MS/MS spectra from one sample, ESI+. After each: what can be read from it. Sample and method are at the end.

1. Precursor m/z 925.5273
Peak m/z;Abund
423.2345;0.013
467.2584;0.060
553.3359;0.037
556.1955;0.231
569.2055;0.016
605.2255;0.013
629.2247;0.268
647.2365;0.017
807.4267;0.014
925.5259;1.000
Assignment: No annotation. RT = 8.3 min

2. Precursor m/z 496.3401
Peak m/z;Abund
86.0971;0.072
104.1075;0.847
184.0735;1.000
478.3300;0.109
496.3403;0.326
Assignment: [M+H]+ of LPC 16:0, C24H50NO7P (rule-based lipid annotation). RT = 8.4 min.
Peak assignments: 86.0971: C5H12N+; 104.1075: C5H14NO+; 184.0735: C5H15NO4P+; 478.3300: C24H49NO6P+; 496.3403: precursor

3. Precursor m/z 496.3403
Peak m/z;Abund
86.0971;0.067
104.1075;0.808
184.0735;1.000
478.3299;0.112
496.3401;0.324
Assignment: LPC 16:0, C24H50NO7P, [M+H]+; lysophosphatidylcholine by its class-specific fragments. RT = 8.3 min.
Peak assignments: 86.0971: C5H12N+; 104.1075: C5H14NO+; 184.0735: C5H15NO4P+; 478.3299: C24H49NO6P+; 496.3401: precursor

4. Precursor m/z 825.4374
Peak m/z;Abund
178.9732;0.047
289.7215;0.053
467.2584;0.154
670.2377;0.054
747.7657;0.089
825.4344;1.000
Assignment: Unknown. RT = 8.3 min

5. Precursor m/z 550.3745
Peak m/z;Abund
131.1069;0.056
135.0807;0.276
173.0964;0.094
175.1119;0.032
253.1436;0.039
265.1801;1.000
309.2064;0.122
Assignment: Ion formula C31H52NO7+; adduct and structure open. Confidence 1.00. RT = 8.4 min.
Peak assignments: 131.1069: C7H15O2+; 135.0807: C9H11O+; 173.0964: C12H13O+; 265.1801: C16H25O3+; 309.2064: C18H29O4+

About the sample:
Organism or sample type: Petasites hybridus
Mass spectrometer: Orbitrap Fusion
This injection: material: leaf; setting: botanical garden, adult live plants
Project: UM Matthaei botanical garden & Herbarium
